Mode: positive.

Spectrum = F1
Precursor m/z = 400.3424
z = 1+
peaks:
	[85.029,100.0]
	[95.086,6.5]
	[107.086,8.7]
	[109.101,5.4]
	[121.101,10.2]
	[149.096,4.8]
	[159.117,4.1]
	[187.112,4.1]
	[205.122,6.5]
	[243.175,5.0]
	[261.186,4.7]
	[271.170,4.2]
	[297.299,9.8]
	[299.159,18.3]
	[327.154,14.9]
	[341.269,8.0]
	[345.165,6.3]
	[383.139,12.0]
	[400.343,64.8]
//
Lipid: CAR 16:0 (C23H45NO4, [M+H]+). tR 10.0 min.
Assigned peaks: 400.343: precursor; 341.269: C20H37O4+ loss of C3H9N; 205.122: C13H17O2+ loss of C10H29NO2; 187.112: C13H15O+; 159.117: C12H15+; 149.096: C10H13O+; 121.101: C9H13+; 109.101: C8H13+; 107.086: C8H11+; 95.086: C7H11+; 85.029: C4H5O2+

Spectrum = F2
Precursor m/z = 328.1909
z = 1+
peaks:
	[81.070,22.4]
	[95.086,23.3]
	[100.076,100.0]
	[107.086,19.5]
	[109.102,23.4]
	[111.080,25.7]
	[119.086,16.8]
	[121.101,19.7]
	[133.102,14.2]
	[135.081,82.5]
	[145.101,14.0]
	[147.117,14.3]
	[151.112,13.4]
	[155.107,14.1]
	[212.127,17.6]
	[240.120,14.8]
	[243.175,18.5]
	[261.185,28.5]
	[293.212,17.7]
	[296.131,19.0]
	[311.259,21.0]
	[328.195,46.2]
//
Ion formula C20H26NO3+; adduct and structure open. Confidence 1.00. tR 10.0 min.
Assigned peaks: 328.195: precursor; 261.185: C17H25O2+ loss of C3HNO; 243.175: C17H23O+ loss of C3H3NO2; 155.107: C9H15O2+ loss of C11H11NO; 151.112: C10H15O+ loss of C10H11NO2; 147.117: C11H15+ loss of C9H11NO3; 145.101: C11H13+ loss of C9H13NO3; 135.081: C9H11O+ loss of C11H15NO2; 133.102: C10H13+ loss of C10H13NO3; 121.101: C9H13+; 119.086: C9H11+; 111.080: C7H11O+; 109.102: C8H13+; 107.086: C8H11+; 100.076: C5H10NO+; 95.086: C7H11+; 81.070: C6H9+

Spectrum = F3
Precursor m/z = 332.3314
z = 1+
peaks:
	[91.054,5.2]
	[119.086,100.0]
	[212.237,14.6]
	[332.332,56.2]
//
Ion formula C23H42N+; adduct and structure open. Likely class: Benzene and substituted derivatives. Confidence 1.00. tR 10.0 min.
Assigned peaks: 332.332: precursor; 212.237: C14H30N+ loss of C9H12; 119.086: C9H11+; 91.054: C7H7+

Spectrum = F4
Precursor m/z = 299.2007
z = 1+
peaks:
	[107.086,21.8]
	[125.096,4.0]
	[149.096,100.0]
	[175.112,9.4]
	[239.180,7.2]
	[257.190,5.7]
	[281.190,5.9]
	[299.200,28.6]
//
Ion formula C20H27O2+; adduct and structure open. Confidence 1.00. tR 10.1 min.
Assigned peaks: 299.200: precursor; 281.190: C20H25O+ loss of H2O; 257.190: C18H25O+ loss of C2H2O; 239.180: C18H23+ loss of C2H4O2; 175.112: C12H15O+ loss of C8H12O; 149.096: C10H13O+ loss of C10H14O; 125.096: C8H13O+ loss of C12H14O; 107.086: C8H11+ loss of C12H16O2

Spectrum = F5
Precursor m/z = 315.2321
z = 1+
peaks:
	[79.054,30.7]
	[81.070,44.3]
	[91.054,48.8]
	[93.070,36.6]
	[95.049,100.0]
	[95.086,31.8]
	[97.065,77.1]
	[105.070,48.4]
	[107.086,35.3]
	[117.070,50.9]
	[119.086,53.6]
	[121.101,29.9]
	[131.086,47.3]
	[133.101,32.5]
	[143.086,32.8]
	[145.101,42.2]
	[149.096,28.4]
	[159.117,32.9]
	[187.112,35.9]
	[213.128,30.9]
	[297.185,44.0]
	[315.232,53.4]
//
Ion formula C21H31O2+; adduct and structure open. Confidence 0.98. tR 10.1 min.
Assigned peaks: 315.232: precursor; 213.128: C15H17O+ loss of C6H14O; 187.112: C13H15O+ loss of C8H16O; 159.117: C12H15+ loss of C9H16O2; 149.096: C10H13O+ loss of C11H18O; 145.101: C11H13+ loss of C10H18O2; 143.086: C11H11+ loss of C10H20O2; 133.101: C10H13+ loss of C11H18O2; 131.086: C10H11+ loss of C11H20O2; 121.101: C9H13+ loss of C12H18O2; 119.086: C9H11+ loss of C12H20O2; 117.070: C9H9+ loss of C12H22O2; 107.086: C8H11+; 105.070: C8H9+; 97.065: C6H9O+; 95.086: C7H11+; 95.049: C6H7O+; 93.070: C7H9+; 91.054: C7H7+; 81.070: C6H9+; 79.054: C6H7+

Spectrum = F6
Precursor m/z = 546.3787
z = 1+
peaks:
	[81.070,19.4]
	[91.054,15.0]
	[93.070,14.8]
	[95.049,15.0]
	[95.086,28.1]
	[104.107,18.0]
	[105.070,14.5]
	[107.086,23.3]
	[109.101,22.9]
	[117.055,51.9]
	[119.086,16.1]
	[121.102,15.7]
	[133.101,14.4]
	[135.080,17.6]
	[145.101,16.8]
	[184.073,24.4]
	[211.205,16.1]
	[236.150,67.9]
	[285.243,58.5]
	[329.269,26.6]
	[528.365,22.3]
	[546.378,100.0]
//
lyso-DGTS or lyso-DGTA betaine lipid; LDGTS 22:6; C32H51NO6; [M+H]+. tR 10.1 min.
Assigned peaks: 546.378: precursor; 329.269: C19H37O4+; 285.243: C17H33O3+; 236.150: C10H22NO5+; 211.205: C14H27O+; 145.101: C11H13+; 135.080: C9H11O+; 133.101: C10H13+; 121.102: C9H13+; 119.086: C9H11+; 117.055: C5H9O3+; 109.101: C8H13+; 107.086: C8H11+; 105.070: C8H9+; 95.086: C7H11+; 95.049: C6H7O+; 93.070: C7H9+; 91.054: C7H7+; 81.070: C6H9+

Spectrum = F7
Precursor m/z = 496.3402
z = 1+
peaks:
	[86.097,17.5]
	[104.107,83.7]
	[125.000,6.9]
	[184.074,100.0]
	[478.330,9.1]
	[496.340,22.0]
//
Fragments are those of a lysophosphatidylcholine. Mass fits LPC 16:0, C24H50NO7P, as [M+H]+. tR 10.1 min.
Assigned peaks: 496.340: precursor; 478.330: C24H49NO6P+ loss of H2O; 184.074: C5H15NO4P+; 125.000: C2H6O4P+; 104.107: C5H14NO+; 86.097: C5H12N+

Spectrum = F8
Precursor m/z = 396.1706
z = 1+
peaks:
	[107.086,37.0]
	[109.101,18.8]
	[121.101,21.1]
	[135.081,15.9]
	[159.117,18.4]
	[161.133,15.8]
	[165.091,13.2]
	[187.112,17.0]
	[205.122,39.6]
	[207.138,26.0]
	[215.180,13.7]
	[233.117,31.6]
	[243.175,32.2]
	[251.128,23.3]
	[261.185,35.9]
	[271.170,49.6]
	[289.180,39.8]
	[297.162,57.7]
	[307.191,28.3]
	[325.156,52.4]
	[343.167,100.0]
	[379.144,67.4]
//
Ion formula C18H32Cl2NO4+; adduct and structure open. Confidence 0.91. tR 10.1 min.
Assigned peaks: 379.144: C18H29Cl2O4+ loss of NH3; 297.162: C17H26ClO2+ loss of CH6ClNO2; 261.185: C17H25O2+ loss of CH7Cl2NO2; 243.175: C17H23O+ loss of CH9Cl2NO3; 215.180: C16H23+ loss of C2H9Cl2NO4; 207.138: C13H19O2+ loss of C5H13Cl2NO2; 205.122: C13H17O2+ loss of C5H15Cl2NO2; 187.112: C13H15O+; 165.091: C10H13O2+; 161.133: C12H17+; 159.117: C12H15+; 135.081: C9H11O+; 121.101: C9H13+; 109.101: C8H13+; 107.086: C8H11+

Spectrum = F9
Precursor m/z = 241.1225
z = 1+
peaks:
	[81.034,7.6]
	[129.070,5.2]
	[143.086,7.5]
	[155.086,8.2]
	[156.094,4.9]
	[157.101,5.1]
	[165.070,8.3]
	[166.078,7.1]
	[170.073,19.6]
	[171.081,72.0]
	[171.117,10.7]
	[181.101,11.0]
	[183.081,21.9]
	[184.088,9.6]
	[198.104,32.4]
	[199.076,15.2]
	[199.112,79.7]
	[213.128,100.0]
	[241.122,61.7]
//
Ion formula C16H17O2+; adduct and structure open. Confidence 1.00. tR 10.1 min.
Assigned peaks: 241.122: precursor; 213.128: C15H17O+ loss of CO; 199.112: C14H15O+ loss of C2H2O; 199.076: C13H11O2+ loss of C3H6; 198.104: C14H14O+•; 183.081: C13H11O+ loss of C3H6O; 181.101: C14H13+ loss of C2H4O2; 171.117: C13H15+ loss of C3H2O2; 171.081: C12H11O+ loss of C4H6O; 170.073: C12H10O+•; 165.070: C13H9+ loss of C3H8O2; 157.101: C12H13+ loss of C4H4O2; 155.086: C12H11+ loss of C4H6O2; 143.086: C11H11+ loss of C5H6O2; 129.070: C10H9+ loss of C6H8O2; 81.034: C5H5O+ loss of C11H12O

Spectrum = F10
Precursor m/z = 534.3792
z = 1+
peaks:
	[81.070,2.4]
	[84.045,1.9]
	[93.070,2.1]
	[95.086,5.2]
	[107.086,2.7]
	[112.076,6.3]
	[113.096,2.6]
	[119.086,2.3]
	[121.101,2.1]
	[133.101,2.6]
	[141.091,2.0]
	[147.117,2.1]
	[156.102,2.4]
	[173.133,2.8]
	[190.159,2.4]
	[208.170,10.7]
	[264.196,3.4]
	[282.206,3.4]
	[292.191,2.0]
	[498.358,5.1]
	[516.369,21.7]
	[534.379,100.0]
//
Ion formula C31H52NO6+; adduct and structure open. Confidence 0.97. tR 10.1 min.
Assigned peaks: 534.379: precursor; 516.369: C31H50NO5+ loss of H2O; 498.358: C31H48NO4+ loss of 2 H2O; 292.191: C17H26NO3+; 282.206: C16H28NO3+; 264.196: C16H26NO2+; 208.170: C13H22NO+; 190.159: C13H20N+; 173.133: C13H17+; 156.102: C8H14NO2+; 147.117: C11H15+; 141.091: C8H13O2+; 133.101: C10H13+; 121.101: C9H13+; 119.086: C9H11+; 113.096: C7H13O+; 112.076: C6H10NO+; 107.086: C8H11+; 95.086: C7H11+; 93.070: C7H9+; 84.045: C4H6NO+; 81.070: C6H9+

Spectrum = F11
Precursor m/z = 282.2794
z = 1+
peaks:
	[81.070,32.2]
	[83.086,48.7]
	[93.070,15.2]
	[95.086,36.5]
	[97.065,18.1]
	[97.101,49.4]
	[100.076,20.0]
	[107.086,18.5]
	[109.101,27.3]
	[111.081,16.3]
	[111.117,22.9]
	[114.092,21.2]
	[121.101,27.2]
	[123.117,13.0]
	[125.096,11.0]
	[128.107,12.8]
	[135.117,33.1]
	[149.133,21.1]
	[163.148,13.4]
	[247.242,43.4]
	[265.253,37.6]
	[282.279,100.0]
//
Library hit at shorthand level: FA 18:1 amide | C18H35NO | [M+H]+. (fatty acid amide). tR 10.1 min.
Assigned peaks: 282.279: precursor; 265.253: C18H33O+ loss of NH3; 247.242: C18H31+ loss of H2O + NH3; 149.133: C11H17+ loss of C7H19NO; 135.117: C10H15+ loss of C8H21NO; 128.107: C7H14NO+ loss of C11H22; 125.096: C8H13O+ loss of C10H23N; 123.117: C9H15+ loss of C9H21NO; 121.101: C9H13+ loss of C9H23NO; 114.092: C6H12NO+ loss of C12H24; 111.117: C8H15+ loss of C10H21NO; 111.081: C7H11O+ loss of C11H25N; 109.101: C8H13+ loss of C10H23NO; 107.086: C8H11+ loss of C10H25NO; 100.076: C5H10NO+ loss of C13H26; 97.101: C7H13+ loss of C11H23NO; 97.065: C6H9O+ loss of C12H27N; 95.086: C7H11+ loss of C11H25NO; 93.070: C7H9+ loss of C11H27NO; 83.086: C6H11+ loss of C12H25NO; 81.070: C6H9+

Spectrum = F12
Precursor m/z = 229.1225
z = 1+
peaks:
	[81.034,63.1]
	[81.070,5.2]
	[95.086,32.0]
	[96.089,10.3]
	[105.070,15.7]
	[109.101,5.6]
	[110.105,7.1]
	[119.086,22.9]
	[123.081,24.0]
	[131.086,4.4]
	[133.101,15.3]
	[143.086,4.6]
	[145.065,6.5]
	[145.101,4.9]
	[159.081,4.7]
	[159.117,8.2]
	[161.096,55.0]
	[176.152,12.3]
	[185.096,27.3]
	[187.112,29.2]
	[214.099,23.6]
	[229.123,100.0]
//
Ion formula C15H17O2+; adduct and structure open. Confidence 1.00. tR 10.1 min.
Assigned peaks: 229.123: precursor; 214.099: C14H14O2+•; 187.112: C13H15O+ loss of C2H2O; 185.096: C13H13O+ loss of C2H4O; 161.096: C11H13O+ loss of C4H4O; 159.117: C12H15+ loss of C3H2O2; 159.081: C11H11O+ loss of C4H6O; 145.101: C11H13+ loss of C4H4O2; 145.065: C10H9O+ loss of C5H8O; 143.086: C11H11+ loss of C4H6O2; 133.101: C10H13+ loss of C5H4O2; 131.086: C10H11+ loss of C5H6O2; 123.081: C8H11O+ loss of C7H6O; 119.086: C9H11+ loss of C6H6O2; 109.101: C8H13+ loss of C7H4O2; 105.070: C8H9+ loss of C7H8O2; 95.086: C7H11+ loss of C8H6O2; 81.070: C6H9+ loss of C9H8O2; 81.034: C5H5O+ loss of C10H12O

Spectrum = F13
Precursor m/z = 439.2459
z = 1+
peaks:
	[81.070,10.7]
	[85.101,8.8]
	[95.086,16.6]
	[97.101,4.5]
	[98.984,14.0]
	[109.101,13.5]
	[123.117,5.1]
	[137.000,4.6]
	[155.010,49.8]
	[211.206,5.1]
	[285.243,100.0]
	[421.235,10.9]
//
Ion formula C20H40O8P+; adduct and structure open. Likely class: Glycerophospholipids. Confidence 0.97. tR 10.1 min.
Assigned peaks: 421.235: C20H38O7P+ loss of H2O; 285.243: C17H33O3+ loss of C3H7O5P; 211.206: C14H27O+; 155.010: C3H8O5P+; 137.000: C3H6O4P+; 123.117: C9H15+; 109.101: C8H13+; 98.984: H4O4P+; 97.101: C7H13+; 95.086: C7H11+; 85.101: C6H13+; 81.070: C6H9+

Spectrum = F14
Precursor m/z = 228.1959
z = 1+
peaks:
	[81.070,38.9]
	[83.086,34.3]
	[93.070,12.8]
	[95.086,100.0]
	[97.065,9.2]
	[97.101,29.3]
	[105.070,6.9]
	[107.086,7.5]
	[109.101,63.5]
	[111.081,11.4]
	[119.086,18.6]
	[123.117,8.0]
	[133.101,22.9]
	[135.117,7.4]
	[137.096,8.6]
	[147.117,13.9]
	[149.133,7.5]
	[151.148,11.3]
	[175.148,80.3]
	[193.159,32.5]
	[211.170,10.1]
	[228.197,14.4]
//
Ion formula C13H26NO2+; adduct and structure open. Likely class: Fatty Acyls. Confidence 1.00. tR 10.2 min.
Assigned peaks: 228.197: precursor; 211.170: C13H23O2+ loss of NH3; 193.159: C13H21O+ loss of H2O + NH3; 175.148: C13H19+ loss of 2 H2O + NH3; 151.148: C11H19+ loss of C2H7NO2; 149.133: C11H17+ loss of C2H9NO2; 147.117: C11H15+ loss of C2H11NO2; 135.117: C10H15+ loss of C3H11NO2; 133.101: C10H13+ loss of C3H13NO2; 123.117: C9H15+ loss of C4H11NO2; 119.086: C9H11+ loss of C4H15NO2; 111.081: C7H11O+ loss of C6H15NO; 109.101: C8H13+ loss of C5H13NO2; 107.086: C8H11+ loss of C5H15NO2; 105.070: C8H9+ loss of C5H17NO2; 97.101: C7H13+ loss of C6H13NO2; 97.065: C6H9O+ loss of C7H17NO; 95.086: C7H11+ loss of C6H15NO2; 93.070: C7H9+ loss of C6H17NO2; 83.086: C6H11+ loss of C7H15NO2; 81.070: C6H9+ loss of C7H17NO2

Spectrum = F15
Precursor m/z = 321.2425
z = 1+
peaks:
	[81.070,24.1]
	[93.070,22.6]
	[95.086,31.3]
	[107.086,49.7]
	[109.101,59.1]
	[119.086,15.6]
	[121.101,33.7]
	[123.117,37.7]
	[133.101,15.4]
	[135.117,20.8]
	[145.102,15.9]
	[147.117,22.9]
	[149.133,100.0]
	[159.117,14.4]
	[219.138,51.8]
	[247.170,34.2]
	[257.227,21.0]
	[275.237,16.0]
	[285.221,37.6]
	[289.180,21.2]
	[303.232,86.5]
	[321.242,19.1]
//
Ion C20H33O3+, likely [M+H]+ of C20H32O3; structure open. Likely class: Prenol lipids. Confidence 0.84. tR 10.2 min.
Assigned peaks: 321.242: precursor; 303.232: C20H31O2+ loss of H2O; 285.221: C20H29O+ loss of 2 H2O; 275.237: C19H31O+ loss of CH2O2; 257.227: C19H29+ loss of CH2O2 + H2O; 247.170: C16H23O2+ loss of C4H10O; 219.138: C14H19O2+ loss of C6H14O; 159.117: C12H15+ loss of C8H18O3; 149.133: C11H17+ loss of C9H16O3; 147.117: C11H15+ loss of C9H18O3; 145.102: C11H13+ loss of C9H20O3; 135.117: C10H15+ loss of C10H18O3; 133.101: C10H13+ loss of C10H20O3; 123.117: C9H15+ loss of C11H18O3; 121.101: C9H13+; 119.086: C9H11+; 109.101: C8H13+; 107.086: C8H11+; 95.086: C7H11+; 93.070: C7H9+; 81.070: C6H9+

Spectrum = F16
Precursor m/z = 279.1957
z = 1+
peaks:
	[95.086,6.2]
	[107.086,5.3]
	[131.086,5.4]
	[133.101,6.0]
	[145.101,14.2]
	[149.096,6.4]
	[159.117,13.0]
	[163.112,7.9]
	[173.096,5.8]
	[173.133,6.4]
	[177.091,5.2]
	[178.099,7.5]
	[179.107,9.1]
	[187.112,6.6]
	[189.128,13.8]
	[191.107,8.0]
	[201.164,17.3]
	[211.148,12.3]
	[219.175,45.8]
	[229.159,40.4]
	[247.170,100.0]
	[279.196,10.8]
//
Ion formula C17H27O3+; adduct and structure open. Confidence 1.00. tR 10.2 min.
Assigned peaks: 279.196: precursor; 247.170: C16H23O2+ loss of CH4O; 229.159: C16H21O+ loss of CH6O2; 219.175: C15H23O+ loss of C2H4O2; 211.148: C16H19+ loss of CH8O3; 201.164: C15H21+ loss of C2H6O3; 191.107: C12H15O2+ loss of C5H12O; 189.128: C13H17O+ loss of C4H10O2; 179.107: C11H15O2+ loss of C6H12O; 177.091: C11H13O2+ loss of C6H14O; 173.133: C13H17+ loss of C4H10O3; 163.112: C11H15O+ loss of C6H12O2; 159.117: C12H15+ loss of C5H12O3; 149.096: C10H13O+ loss of C7H14O2; 145.101: C11H13+ loss of C6H14O3; 133.101: C10H13+ loss of C7H14O3; 131.086: C10H11+ loss of C7H16O3; 107.086: C8H11+ loss of C9H16O3; 95.086: C7H11+ loss of C10H16O3

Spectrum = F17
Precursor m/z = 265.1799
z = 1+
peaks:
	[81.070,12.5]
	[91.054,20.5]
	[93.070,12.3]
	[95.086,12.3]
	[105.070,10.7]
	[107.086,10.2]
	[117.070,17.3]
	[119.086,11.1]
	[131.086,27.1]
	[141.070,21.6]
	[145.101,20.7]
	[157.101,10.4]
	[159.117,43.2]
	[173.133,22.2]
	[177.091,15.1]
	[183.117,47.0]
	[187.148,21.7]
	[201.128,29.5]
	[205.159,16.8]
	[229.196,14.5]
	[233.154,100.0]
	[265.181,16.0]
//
Ion formula C16H25O3+; adduct and structure open. Confidence 1.00. tR 10.2 min.
Assigned peaks: 265.181: precursor; 233.154: C15H21O2+ loss of CH4O; 205.159: C14H21O+ loss of C2H4O2; 201.128: C14H17O+ loss of C2H8O2; 187.148: C14H19+ loss of C2H6O3; 183.117: C14H15+ loss of C2H10O3; 177.091: C11H13O2+ loss of C5H12O; 173.133: C13H17+ loss of C3H8O3; 159.117: C12H15+ loss of C4H10O3; 145.101: C11H13+ loss of C5H12O3; 141.070: C11H9+ loss of C5H16O3; 131.086: C10H11+ loss of C6H14O3; 119.086: C9H11+ loss of C7H14O3; 117.070: C9H9+ loss of C7H16O3; 107.086: C8H11+ loss of C8H14O3; 105.070: C8H9+ loss of C8H16O3; 95.086: C7H11+ loss of C9H14O3; 93.070: C7H9+ loss of C9H16O3; 91.054: C7H7+ loss of C9H18O3; 81.070: C6H9+ loss of C10H16O3

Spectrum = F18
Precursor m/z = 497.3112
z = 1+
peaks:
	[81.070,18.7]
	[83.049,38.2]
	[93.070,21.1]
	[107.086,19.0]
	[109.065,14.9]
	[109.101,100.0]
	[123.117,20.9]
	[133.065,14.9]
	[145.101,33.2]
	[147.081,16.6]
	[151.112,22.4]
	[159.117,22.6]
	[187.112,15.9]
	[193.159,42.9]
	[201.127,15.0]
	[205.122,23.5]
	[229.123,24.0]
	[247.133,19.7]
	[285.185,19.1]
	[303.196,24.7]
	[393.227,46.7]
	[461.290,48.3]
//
Ion formula C27H45O8+; adduct and structure open. Confidence 0.98. tR 10.2 min.
Assigned peaks: 461.290: C27H41O6+ loss of 2 H2O; 393.227: C22H33O6+ loss of C5H12O2; 303.196: C19H27O3+ loss of C8H18O5; 247.133: C15H19O3+; 229.123: C15H17O2+; 205.122: C13H17O2+; 201.127: C14H17O+; 193.159: C13H21O+; 187.112: C13H15O+; 159.117: C12H15+; 151.112: C10H15O+; 147.081: C10H11O+; 145.101: C11H13+; 133.065: C9H9O+; 123.117: C9H15+; 109.101: C8H13+; 109.065: C7H9O+; 107.086: C8H11+; 93.070: C7H9+; 83.049: C5H7O+; 81.070: C6H9+

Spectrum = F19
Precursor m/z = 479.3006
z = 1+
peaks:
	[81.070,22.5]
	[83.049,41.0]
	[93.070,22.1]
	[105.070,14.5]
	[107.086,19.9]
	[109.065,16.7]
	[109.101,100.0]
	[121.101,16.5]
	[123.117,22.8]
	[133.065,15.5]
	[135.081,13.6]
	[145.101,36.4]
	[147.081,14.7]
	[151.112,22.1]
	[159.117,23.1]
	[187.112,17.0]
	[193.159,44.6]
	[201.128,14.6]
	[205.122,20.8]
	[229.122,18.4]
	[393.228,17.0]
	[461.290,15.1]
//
Ion formula C27H43O7+; adduct and structure open. Confidence 1.00. tR 10.2 min.
Assigned peaks: 461.290: C27H41O6+ loss of H2O; 393.228: C22H33O6+ loss of C5H10O; 229.122: C15H17O2+; 205.122: C13H17O2+; 201.128: C14H17O+; 193.159: C13H21O+; 187.112: C13H15O+; 159.117: C12H15+; 151.112: C10H15O+; 147.081: C10H11O+; 145.101: C11H13+; 135.081: C9H11O+; 133.065: C9H9O+; 123.117: C9H15+; 121.101: C9H13+; 109.101: C8H13+; 109.065: C7H9O+; 107.086: C8H11+; 105.070: C8H9+; 93.070: C7H9+; 83.049: C5H7O+; 81.070: C6H9+

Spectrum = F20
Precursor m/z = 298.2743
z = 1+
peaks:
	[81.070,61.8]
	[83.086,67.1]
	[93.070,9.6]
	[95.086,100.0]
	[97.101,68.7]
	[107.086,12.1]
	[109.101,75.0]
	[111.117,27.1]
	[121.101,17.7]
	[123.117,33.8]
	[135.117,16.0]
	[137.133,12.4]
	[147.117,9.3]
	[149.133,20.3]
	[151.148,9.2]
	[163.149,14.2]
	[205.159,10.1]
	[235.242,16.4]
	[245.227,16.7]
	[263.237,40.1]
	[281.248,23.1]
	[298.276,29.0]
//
Ion formula C18H36NO2+; adduct and structure open. Likely class: Fatty Acyls. Confidence 1.00. tR 10.2 min.
Assigned peaks: 298.276: precursor; 281.248: C18H33O2+ loss of NH3; 263.237: C18H31O+ loss of H2O + NH3; 245.227: C18H29+ loss of 2 H2O + NH3; 235.242: C17H31+ loss of CH5NO2; 163.149: C12H19+ loss of C6H17NO2; 151.148: C11H19+ loss of C7H17NO2; 149.133: C11H17+ loss of C7H19NO2; 147.117: C11H15+ loss of C7H21NO2; 137.133: C10H17+ loss of C8H19NO2; 135.117: C10H15+ loss of C8H21NO2; 123.117: C9H15+ loss of C9H21NO2; 121.101: C9H13+ loss of C9H23NO2; 111.117: C8H15+ loss of C10H21NO2; 109.101: C8H13+ loss of C10H23NO2; 107.086: C8H11+ loss of C10H25NO2; 97.101: C7H13+; 95.086: C7H11+; 93.070: C7H9+; 83.086: C6H11+; 81.070: C6H9+

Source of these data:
Source given for the study: Ocean Environmental Samples
Instrument: Q Exactive
This injection: method: Q Exactive
Data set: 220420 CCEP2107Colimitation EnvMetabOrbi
